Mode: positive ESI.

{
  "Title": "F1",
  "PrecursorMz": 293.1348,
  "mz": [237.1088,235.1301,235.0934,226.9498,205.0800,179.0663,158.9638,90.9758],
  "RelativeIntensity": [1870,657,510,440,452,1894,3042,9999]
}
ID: Not annotated. RT 10.5 min.

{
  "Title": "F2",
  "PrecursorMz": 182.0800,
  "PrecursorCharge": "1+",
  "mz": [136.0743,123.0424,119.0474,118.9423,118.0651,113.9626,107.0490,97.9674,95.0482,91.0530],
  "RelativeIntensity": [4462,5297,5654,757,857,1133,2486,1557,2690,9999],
  "ion": ["C8H10NO+ tyrosine immonium","C7H7O2+ loss of C2H5NO","C8H7O+ loss of CH5NO2","","","","C7H7O+ hydroxybenzyl","","C6H7O+ loss of C3H5NO2","C7H7+ benzyl/tropylium"]
}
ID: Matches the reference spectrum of Tyrosine. Formula C9H11NO3, ion [M+H]+, structure NC(Cc1ccc(O)cc1)C(=O)O. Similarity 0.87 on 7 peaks. RT 0.4 min.

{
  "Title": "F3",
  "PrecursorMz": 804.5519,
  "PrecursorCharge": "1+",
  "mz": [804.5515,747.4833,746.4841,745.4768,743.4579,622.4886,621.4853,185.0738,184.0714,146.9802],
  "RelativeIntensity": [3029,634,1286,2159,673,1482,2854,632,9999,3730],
  "ion": ["C44H80NNaO8P+ (precursor)","","C41H72NaO8P+•","C41H71NaO8P+ loss of C3H9N","","","C41H65O4+","","","C2H5NaO4P+"]
}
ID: Composition C44H80NNaO8P+; not identified further. Confidence 0.98. RT 8.8 min.

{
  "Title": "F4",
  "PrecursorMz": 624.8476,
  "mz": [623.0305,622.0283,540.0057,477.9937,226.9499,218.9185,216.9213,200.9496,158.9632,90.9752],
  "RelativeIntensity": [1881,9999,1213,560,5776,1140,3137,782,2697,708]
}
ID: No confident match or formula. RT 11.1 min.

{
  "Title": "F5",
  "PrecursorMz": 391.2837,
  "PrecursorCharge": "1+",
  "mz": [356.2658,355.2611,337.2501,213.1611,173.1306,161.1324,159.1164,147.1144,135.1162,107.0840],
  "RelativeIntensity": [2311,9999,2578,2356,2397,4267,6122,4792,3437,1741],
  "ion": ["","C24H35O2+ loss of 2 H2O","C24H33O+ loss of 3 H2O","C16H21+","C13H17+","","C12H15+","","C10H15+","C8H11+"]
}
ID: Composition C24H39O4+; not identified further. Likely class: Steroids and steroid derivatives. May be an in-source fragment. Confidence 1.00. RT 4.8 min.

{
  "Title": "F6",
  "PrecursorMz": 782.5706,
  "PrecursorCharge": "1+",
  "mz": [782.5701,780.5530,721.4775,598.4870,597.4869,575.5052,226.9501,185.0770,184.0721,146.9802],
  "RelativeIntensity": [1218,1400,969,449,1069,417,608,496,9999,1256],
  "ion": ["C42H82NNaO8P+ (precursor)","","","","","","","","","C2H5NaO4P+"]
}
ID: Level 3: C42H82NO8P | [M+Na]+ | PC 34:1 or isomer. Only the total of carbons and double bonds is known. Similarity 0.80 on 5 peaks. RT 10.2 min.

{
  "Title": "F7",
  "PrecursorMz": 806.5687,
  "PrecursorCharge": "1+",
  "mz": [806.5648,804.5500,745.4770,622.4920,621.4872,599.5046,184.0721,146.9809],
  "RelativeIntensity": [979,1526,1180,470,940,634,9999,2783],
  "ion": ["C46H81NO8P+ (precursor)","","","","","","C5H15NO4P+",""]
}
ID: Likely formula C46H80NO8P ([M+H]+, ion C46H81NO8P+). Confidence 0.93. RT 8.8 min.

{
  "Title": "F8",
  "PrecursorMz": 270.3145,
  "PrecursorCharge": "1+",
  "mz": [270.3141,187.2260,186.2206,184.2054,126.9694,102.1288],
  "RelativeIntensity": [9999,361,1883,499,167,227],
  "ion": ["C18H40N+ (precursor)","","C12H28N+ loss of C6H12","C12H26N+ loss of C6H14","",""]
}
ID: Composition C18H40N+; not identified further. May be an in-source fragment. Confidence 1.00. RT 6.2 min.

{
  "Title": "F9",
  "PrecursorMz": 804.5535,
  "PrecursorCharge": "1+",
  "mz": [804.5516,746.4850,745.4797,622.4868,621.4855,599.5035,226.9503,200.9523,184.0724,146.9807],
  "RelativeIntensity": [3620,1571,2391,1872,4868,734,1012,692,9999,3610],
  "ion": ["C44H80NNaO8P+ (precursor)","","","","C41H65O4+","","","","","C2H5NaO4P+"]
}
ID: Composition C44H80NNaO8P+; not identified further. Confidence 0.98. RT 9.9 min.

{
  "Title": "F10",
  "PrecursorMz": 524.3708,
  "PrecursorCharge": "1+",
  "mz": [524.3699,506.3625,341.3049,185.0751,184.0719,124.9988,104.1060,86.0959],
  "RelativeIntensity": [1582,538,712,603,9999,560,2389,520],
  "ion": ["C26H55NO7P+ (precursor)","","","","C5H15NO4P+","C2H6O4P+","C5H14NO+","C5H12N+"]
}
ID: lysophosphatidylcholine; LPC 18:0; C26H54NO7P; [M+H]+. RT 7.1 min.

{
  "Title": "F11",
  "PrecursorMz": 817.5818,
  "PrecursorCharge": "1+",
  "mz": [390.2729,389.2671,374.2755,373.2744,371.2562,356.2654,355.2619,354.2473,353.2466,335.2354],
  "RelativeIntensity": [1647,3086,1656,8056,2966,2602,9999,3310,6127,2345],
  "ion": ["C24H38O4+•","C24H37O4+","","","C24H35O3+","","C24H35O2+","","C24H33O2+","C24H31O+"]
}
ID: Composition C48H81O10+; not identified further. Likely class: Steroids and steroid derivatives. Confidence 1.00. RT 4.9 min.
Structure candidates for C24H40O5 [2M+H]+, most likely first: Muricholic acid, CC(CCC(=O)O)C1CCC2C3C(O)C(O)C4CC(O)CCC4(C)C3CCC12C, p=0.30; CC(CCC(=O)O)C1CCC2C3C(O)CC4CC(O)CCC4(C)C3C(O)CC12C, p=0.07; other, p=0.63

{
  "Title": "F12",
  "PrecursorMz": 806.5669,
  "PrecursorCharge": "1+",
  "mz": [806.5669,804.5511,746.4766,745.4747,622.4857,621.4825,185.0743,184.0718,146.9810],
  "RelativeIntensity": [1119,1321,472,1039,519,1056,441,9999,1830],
  "ion": ["C46H81NO8P+ (precursor)","","","","","","","C5H15NO4P+",""]
}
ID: Likely formula C46H80NO8P ([M+H]+, ion C46H81NO8P+). Confidence 0.94. RT 8.9 min.

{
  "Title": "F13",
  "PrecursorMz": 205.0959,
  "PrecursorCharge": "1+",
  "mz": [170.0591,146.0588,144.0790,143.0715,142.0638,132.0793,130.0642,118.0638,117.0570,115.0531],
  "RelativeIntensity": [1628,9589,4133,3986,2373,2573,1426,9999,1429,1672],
  "ion": ["C11H8NO+ loss of H2O + NH3","C9H8NO+ loss of C2H5NO","C10H10N+ loss of CH3NO2","C10H9N+•","C10H8N+ loss of CH5NO2","C9H10N+ loss of C2H3NO2","C9H8N+ indolylmethyl (quinolinium)","C8H8N+ loss of C3H5NO2","C8H7N+•","C9H7+ loss of C2H6N2O2"]
}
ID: C11H12N2O2, seen as [M+H]+. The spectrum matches Tryptophan, NC(Cc1c[nH]c2ccccc12)C(=O)O (MSI level 2). RT 1.0 min.

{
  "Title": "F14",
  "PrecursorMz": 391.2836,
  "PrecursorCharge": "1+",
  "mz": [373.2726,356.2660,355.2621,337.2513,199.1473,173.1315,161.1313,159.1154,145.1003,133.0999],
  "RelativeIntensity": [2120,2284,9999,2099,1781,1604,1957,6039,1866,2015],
  "ion": ["C24H37O3+ loss of H2O","","C24H35O2+ loss of 2 H2O","C24H33O+ loss of 3 H2O","C15H19+","C13H17+","C12H17+","C12H15+","C11H13+","C10H13+"]
}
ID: Composition C24H39O4+; not identified further. Confidence 1.00. RT 4.9 min.

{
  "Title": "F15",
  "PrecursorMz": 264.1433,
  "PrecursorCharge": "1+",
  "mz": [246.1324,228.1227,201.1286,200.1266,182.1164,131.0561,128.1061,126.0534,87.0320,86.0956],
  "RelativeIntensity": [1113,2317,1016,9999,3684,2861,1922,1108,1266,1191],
  "ion": ["C11H20NO5+ loss of H2O","C11H18NO4+ loss of 2 H2O","","C10H18NO3+ loss of CH2O2 + H2O","C10H16NO2+ loss of CH6O4","","C7H14NO+","C6H8NO2+","","C5H12N+"]
}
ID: Likely formula C11H21NO6 ([M+H]+, ion C11H22NO6+). Likely class: Carboxylic acids and derivatives. Confidence 0.97. RT 0.4 min.
Structure candidates for C11H21NO6 [M+H]+, most likely first: CC(C)CC(NCC(=O)C(O)C(O)CO)C(=O)O, p=0.19; CC(C)CC(NCC1(O)OCC(O)C1O)C(=O)O (in silico), p=0.16; other, p=0.65

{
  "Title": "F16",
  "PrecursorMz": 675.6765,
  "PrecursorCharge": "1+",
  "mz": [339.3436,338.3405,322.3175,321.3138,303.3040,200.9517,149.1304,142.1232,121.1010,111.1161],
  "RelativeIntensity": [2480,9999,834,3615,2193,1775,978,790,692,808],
  "ion": ["","C22H44NO+","","C22H41O+","C22H39+","","C11H17+","","C9H13+","C8H15+"]
}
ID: Composition C44H87N2O2+; not identified further. Confidence 0.99. RT 9.2 min.

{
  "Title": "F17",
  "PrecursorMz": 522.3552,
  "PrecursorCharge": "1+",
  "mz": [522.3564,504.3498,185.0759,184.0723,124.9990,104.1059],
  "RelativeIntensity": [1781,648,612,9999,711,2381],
  "ion": ["C26H53NO7P+ (precursor)","","","C5H15NO4P+","C2H6O4P+","C5H14NO+"]
}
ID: [M+H]+ of LPC 18:1, C26H52NO7P (rule-based lipid annotation). RT 6.6 min.

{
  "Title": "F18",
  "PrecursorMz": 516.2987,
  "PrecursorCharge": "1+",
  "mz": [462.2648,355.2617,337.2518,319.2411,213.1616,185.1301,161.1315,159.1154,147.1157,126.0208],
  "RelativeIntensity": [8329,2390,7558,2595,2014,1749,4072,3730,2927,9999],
  "ion": ["C26H40NO4S+ loss of 3 H2O","C24H35O2+","","","C16H21+","C14H17+","C12H17+","C12H15+","C11H15+","C2H8NO3S+"]
}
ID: Likely formula C26H45NO7S ([M+H]+, ion C26H46NO7S+). Confidence 0.98. RT 4.0 min.
Structure candidates for C26H45NO7S [M+H]+, most likely first: taurohyocholic acid, CC(CCC(=O)NCCS(=O)(=O)O)C1CCC2C3C(O)C(O)C4CC(O)CCC4(C)C3CCC12C, p=0.30; CC(CCC(=O)NCCS(=O)(=O)O)C1CCC2C3(O)CCC4CC(O)CCC4(C)C3CC(O)C12C, p=0.05; CC(CCC(=O)NCCS(=O)(=O)O)C1CCC2C3CC(O)C4CC(O)CCC4(C)C3CC(O)C12C, p=0.03; other, p=0.62

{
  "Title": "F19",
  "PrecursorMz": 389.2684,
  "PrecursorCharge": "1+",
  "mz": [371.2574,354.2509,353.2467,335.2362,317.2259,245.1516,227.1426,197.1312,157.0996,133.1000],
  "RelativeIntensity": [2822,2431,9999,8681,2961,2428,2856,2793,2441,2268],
  "ion": ["C24H35O3+ loss of H2O","","C24H33O2+ loss of 2 H2O","C24H31O+ loss of 3 H2O","C24H29+ loss of H8O4","C16H21O2+","C16H19O+","C15H17+","C12H13+","C10H13+"]
}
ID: Composition C24H37O4+; not identified further. Confidence 1.00. RT 4.9 min.

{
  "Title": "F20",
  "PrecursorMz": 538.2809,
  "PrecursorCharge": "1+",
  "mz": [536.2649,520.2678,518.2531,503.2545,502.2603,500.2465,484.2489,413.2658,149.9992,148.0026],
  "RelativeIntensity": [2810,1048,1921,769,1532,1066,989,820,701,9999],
  "ion": ["","C26H43NNaO6S+ loss of H2O","","","","","","C21H42NaO4S+","",""]
}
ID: [M+Na]+ of C26H45NO7S. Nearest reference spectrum Taurocholic acid, CC(CCC(=O)NCCS(=O)(=O)O)C1CCC2C3C(O)CC4CC(O)CCC4(C)C3CC(O)C12C; the fit is partial, so an isomer is as likely. The isomer taurohyocholic acid (CC(CCC(=O)NCCS(=O)(=O)O)C1CCC2C3C(O)C(O)C4CC(O)CCC4(C)C3CCC12C) fits about as well. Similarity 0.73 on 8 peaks. RT 4.1 min.

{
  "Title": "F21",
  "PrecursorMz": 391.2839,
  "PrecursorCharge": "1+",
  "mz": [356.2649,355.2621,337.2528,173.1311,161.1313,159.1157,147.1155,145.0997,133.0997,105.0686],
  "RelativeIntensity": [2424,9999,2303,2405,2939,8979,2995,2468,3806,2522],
  "ion": ["","C24H35O2+ loss of 2 H2O","","C13H17+","C12H17+","C12H15+","C11H15+","C11H13+","C10H13+","C8H9+"]
}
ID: Composition C24H39O4+; not identified further. Likely class: Steroids and steroid derivatives. Confidence 1.00. RT 5.0 min.

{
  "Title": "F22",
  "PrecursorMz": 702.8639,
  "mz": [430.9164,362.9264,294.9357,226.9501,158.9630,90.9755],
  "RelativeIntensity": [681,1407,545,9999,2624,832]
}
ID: No confident match or formula. RT 10.6 min.

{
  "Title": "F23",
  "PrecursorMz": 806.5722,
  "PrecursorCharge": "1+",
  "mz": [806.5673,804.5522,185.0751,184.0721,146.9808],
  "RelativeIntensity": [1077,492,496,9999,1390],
  "ion": ["C46H81NO8P+ (precursor)","","","C5H15NO4P+",""]
}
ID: Likely formula C46H80NO8P ([M+H]+, ion C46H81NO8P+). Likely class: Glycerophospholipids. Confidence 0.91. RT 8.7 min.

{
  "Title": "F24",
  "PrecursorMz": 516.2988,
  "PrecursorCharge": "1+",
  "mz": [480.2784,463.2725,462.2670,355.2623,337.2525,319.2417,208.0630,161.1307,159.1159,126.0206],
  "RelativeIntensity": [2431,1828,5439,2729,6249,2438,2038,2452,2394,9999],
  "ion": ["","","","","C21H37OS+","C21H35S+","C7H14NO4S+","C12H17+","C12H15+","C2H8NO3S+"]
}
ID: Likely formula C26H45NO7S ([M+H]+, ion C26H46NO7S+). Confidence 0.99. RT 4.0 min.
Structure candidates for C26H45NO7S [M+H]+, most likely first: taurohyocholic acid, CC(CCC(=O)NCCS(=O)(=O)O)C1CCC2C3C(O)C(O)C4CC(O)CCC4(C)C3CCC12C, p=0.30; CC(CCC(=O)NCCS(=O)(=O)O)C1CCC2C3(O)CCC4CC(O)CCC4(C)C3CC(O)C12C, p=0.05; CC(CCC(=O)NCCS(=O)(=O)O)C1CCC2C3CC(O)C4CC(O)CCC4(C)C3CC(O)C12C, p=0.03; other, p=0.62

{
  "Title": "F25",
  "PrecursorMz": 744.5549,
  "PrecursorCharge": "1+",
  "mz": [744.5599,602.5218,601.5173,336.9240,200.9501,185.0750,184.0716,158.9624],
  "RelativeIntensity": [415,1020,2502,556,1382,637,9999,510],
  "ion": ["","","C39H69O4+","","","","C5H15NO4P+",""]
}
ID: Likely formula C41H78NO8P ([M+H]+, ion C41H79NO8P+). Confidence 0.96. RT 9.2 min.

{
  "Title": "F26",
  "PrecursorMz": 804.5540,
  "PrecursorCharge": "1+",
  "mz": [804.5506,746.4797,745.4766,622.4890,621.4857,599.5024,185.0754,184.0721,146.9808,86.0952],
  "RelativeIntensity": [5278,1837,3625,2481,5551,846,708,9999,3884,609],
  "ion": ["C44H80NNaO8P+ (precursor)","C41H72NaO8P+•","C41H71NaO8P+ loss of C3H9N","","C41H65O4+","","","","C2H5NaO4P+","C5H12N+"]
}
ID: Composition C44H80NNaO8P+; not identified further. Confidence 0.98. RT 9.4 min.

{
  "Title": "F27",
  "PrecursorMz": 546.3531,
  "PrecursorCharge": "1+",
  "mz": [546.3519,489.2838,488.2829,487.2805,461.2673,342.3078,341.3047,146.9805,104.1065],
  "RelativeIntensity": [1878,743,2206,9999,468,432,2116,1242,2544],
  "ion": ["C26H54NNaO7P+ (precursor)","","","","","","","C2H5NaO4P+","C5H14NO+"]
}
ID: [M+Na]+ of LPC 18:0, C26H54NO7P; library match, given at the level the spectrum supports. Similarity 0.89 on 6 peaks. RT 7.1 min.

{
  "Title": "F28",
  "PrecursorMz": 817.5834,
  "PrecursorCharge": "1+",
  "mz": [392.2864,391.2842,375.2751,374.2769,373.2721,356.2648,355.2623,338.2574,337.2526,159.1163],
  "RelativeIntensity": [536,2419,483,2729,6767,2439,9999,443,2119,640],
  "ion": ["","","","","C24H37O3+","","C24H35O2+","","","C12H15+"]
}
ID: Composition C48H81O10+; not identified further. Confidence 1.00. RT 5.0 min.
Structure candidates for C24H40O5 [2M+H]+, most likely first: cholic acid, CC(CCC(=O)O)C1CCC2C3C(O)CC4CC(O)CCC4(C)C3CC(O)C12C, p=0.30; other, p=0.70

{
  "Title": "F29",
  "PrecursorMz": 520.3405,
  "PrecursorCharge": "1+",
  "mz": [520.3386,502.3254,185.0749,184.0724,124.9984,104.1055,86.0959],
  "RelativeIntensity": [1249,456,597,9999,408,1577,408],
  "ion": ["C26H51NO7P+ (precursor)","C26H49NO6P+ loss of H2O","","C5H15NO4P+","C2H6O4P+","C5H14NO+","C5H12N+"]
}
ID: Lipid: LPC 18:2 (C26H50NO7P, [M+H]+). RT 6.3 min.

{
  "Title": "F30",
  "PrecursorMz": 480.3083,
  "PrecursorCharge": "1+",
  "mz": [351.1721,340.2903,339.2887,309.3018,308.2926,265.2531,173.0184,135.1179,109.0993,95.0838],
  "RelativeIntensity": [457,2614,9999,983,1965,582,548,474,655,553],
  "ion": ["","","C21H39O3+","","C20H38NO+","","","","",""]
}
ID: Lipid: LPE 18:1 (C23H46NO7P, [M+H]+). Double-bond position and branching are not determined. RT 6.6 min.

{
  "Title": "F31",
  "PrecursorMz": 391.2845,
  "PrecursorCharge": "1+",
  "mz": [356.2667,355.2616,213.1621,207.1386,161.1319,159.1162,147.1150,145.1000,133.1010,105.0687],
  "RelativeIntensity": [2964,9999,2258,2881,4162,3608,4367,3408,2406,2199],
  "ion": ["","C24H35O2+ loss of 2 H2O","C16H21+","","C12H17+","C12H15+","C11H15+","C11H13+","C10H13+","C8H9+"]
}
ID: C24H40O5, seen as [M+H-H2O]+. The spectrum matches cholic acid, CC(CCC(=O)O)C1CCC2C3C(O)CC4CC(O)CCC4(C)C3CC(O)C12C (MSI level 2). RT 5.2 min.

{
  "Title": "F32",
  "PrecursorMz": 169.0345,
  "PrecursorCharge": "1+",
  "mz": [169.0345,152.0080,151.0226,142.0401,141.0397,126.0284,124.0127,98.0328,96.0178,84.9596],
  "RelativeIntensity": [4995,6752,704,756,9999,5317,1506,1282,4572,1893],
  "ion": ["C5H5N4O3+ (precursor)","","","","C4H5N4O2+ loss of CO","C4H4N3O2+ loss of HNCO","C4H2N3O2+ loss of CH3NO","","C3H2N3O+ loss of C2H3NO2",""]
}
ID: Neutral formula C5H4N4O3 ([M+H]+); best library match Uric acid, SMILES O=c1[nH]c(=O)c2[nH]c(=O)[nH]c2[nH]1. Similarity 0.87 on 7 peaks. RT 0.3 min.

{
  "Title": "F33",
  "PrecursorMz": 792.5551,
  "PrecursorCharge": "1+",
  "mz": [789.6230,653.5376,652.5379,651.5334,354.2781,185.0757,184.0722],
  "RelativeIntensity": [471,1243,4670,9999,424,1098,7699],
  "ion": ["","","","C43H71O4+","C24H36NO+","","C5H15NO4P+"]
}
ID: Composition C45H79NO8P+; not identified further. Confidence 0.97. RT 9.0 min.

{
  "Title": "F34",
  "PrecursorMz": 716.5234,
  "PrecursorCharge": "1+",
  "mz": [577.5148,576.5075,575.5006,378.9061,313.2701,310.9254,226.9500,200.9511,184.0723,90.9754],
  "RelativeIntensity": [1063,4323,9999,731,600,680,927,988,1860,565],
  "ion": ["C37H69O4+","C33H71NO4P+","C37H67O4+","","C19H37O3+","","","","C5H15NO4P+",""]
}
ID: Composition C39H75NO8P+; not identified further. Confidence 1.00. RT 8.7 min.

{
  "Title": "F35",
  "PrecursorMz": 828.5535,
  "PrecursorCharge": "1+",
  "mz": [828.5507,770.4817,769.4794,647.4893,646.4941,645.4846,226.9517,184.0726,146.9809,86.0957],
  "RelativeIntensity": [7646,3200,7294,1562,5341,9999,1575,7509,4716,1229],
  "ion": ["C46H80NNaO8P+ (precursor)","","","","","C43H65O4+","","","C2H5NaO4P+","C5H12N+"]
}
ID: Composition C46H80NNaO8P+; not identified further. Likely class: Glycerophospholipids. Confidence 0.98. RT 8.9 min.

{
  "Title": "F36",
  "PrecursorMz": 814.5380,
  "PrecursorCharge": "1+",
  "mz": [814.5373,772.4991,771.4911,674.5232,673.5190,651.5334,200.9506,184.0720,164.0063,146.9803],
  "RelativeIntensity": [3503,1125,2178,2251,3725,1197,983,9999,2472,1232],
  "ion": ["C45H78NNaO8P+ (precursor)","C43H74NaO8P+•","C43H73NaO8P+ loss of C2H5N","","","C43H71O4+","","","C2H8NNaO4P+","C2H5NaO4P+"]
}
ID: Composition C45H78NNaO8P+; not identified further. Confidence 0.97. RT 9.1 min.

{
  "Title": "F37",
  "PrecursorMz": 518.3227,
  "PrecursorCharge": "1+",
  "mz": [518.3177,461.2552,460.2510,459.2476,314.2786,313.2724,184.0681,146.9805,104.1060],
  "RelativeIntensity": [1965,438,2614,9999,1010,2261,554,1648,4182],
  "ion": ["C24H50NNaO7P+ (precursor)","","","C21H41NaO7P+ loss of C3H9N","","C19H37O3+","","C2H5NaO4P+","C5H14NO+"]
}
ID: C24H50NO7P, [M+Na]+: LPC 16:0 or an isomer (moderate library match). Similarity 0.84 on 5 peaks. RT 6.5 min.

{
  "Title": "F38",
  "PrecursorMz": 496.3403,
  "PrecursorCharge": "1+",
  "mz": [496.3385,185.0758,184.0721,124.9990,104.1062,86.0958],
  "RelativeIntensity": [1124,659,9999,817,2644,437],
  "ion": ["C24H51NO7P+ (precursor)","","C5H15NO4P+","C2H6O4P+","C5H14NO+","C5H12N+"]
}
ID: Level 3: LPC 16:0 | C24H50NO7P | [M+H]+. RT 6.5 min.

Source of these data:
Organism or sample type: Mus musculus
Instrument: maXis
Study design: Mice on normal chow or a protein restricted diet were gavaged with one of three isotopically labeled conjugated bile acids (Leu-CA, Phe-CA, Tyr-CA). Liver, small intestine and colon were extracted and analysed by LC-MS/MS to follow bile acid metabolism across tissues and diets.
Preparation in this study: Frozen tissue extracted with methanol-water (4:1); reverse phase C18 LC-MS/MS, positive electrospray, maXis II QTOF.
This injection: latitude and longitude as deposited: 32.88 N, 117.23 W; sex: male; treatment: gavage of labeled Phe-CA; material: small intestine; method: C18 reverse phase, ESI positive, maXis II; extract: methanol-water (4:1); medium: normal chow
Project: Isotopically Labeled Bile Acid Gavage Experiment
Keywords: bile acids, stable isotope labeling
Repository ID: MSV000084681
